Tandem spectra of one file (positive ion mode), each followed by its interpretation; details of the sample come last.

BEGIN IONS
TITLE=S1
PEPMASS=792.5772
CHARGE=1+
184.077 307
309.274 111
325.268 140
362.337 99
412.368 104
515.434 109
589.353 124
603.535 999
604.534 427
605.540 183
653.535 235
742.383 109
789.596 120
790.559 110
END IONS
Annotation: Level 3: PG 36:2 | C42H79O10P | [M+NH4]+. Eluted at 566 s.
Fragment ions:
  653.535: C39H73O7+
  603.535: C39H71O4+

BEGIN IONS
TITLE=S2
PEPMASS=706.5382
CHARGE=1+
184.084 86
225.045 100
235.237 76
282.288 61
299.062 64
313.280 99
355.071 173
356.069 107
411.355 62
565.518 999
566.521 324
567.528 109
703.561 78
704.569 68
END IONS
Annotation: Fragments are those of a phosphatidylethanolamine. Mass fits PE 33:0, C38H76NO8P, as [M+H]+. Eluted at 530 s.
Fragment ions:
  565.518: C36H69O4+

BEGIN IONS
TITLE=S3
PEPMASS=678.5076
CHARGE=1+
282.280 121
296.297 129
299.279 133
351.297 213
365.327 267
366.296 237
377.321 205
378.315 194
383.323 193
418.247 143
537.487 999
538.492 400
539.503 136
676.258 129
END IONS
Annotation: Fragments are those of a phosphatidylethanolamine. Mass fits PE 31:0, C36H72NO8P, as [M+H]+. Eluted at 524 s.
Fragment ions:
  539.503: C34H67O4+
  537.487: C34H65O4+
  282.280: C18H36NO+

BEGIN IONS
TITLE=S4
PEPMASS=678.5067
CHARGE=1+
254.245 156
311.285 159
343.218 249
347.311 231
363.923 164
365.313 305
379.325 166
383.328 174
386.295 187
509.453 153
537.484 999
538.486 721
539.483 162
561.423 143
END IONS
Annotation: phosphatidylethanolamine; PE 31:0; C36H72NO8P; [M+H]+. Eluted at 540 s.

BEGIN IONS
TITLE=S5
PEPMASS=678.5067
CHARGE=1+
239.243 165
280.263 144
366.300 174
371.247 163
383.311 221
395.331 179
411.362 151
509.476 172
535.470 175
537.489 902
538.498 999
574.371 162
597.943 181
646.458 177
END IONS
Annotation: Level 3: PE 31:0 | C36H72NO8P | [M+H]+. Eluted at 525 s.
Fragment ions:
  537.489: C34H65O4+
  535.470: C34H63O4+
  366.300: C22H40NO3+
  280.263: C18H34NO+

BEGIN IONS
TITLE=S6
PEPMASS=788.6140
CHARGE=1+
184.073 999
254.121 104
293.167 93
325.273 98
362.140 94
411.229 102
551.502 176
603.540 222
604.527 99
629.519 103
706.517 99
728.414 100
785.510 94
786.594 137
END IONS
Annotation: [M+H]+ of PC 36:1, C44H86NO8P (rule-based lipid annotation). Eluted at 533 s.
Fragment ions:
  551.502: C35H67O4+
  411.229: C22H36O5P+
  325.273: C20H37O3+
  184.073: C5H15NO4P+

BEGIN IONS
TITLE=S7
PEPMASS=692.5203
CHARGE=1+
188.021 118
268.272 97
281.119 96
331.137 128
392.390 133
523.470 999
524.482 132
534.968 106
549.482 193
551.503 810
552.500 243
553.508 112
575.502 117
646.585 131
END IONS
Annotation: [M+H]+ of PE 32:0, C37H74NO8P (rule-based lipid annotation). Eluted at 549 s.
Fragment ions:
  552.500: C34H66NO4+
  551.503: C35H67O4+
  524.482: C36H62NO+
  523.470: C33H63O4+

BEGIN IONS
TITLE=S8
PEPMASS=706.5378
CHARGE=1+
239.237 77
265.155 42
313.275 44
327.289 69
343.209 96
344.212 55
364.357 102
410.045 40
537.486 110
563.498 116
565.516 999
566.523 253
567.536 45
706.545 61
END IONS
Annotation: [M+H]+ of PE 33:0, C38H76NO8P (rule-based lipid annotation). Eluted at 567 s.
Fragment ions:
  706.545: precursor
  567.536: C36H71O4+
  565.516: C36H69O4+
  537.486: C34H65O4+
  364.357: C24H46NO+
  327.289: C20H39O3+
  313.275: C19H37O3+
  265.155: C12H26O4P+
  239.237: C16H31O+

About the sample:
MS platform: maXis
Sample metadata: run type: blank; method: C18 reversed phase, ESI, maXis Q-TOF
Title: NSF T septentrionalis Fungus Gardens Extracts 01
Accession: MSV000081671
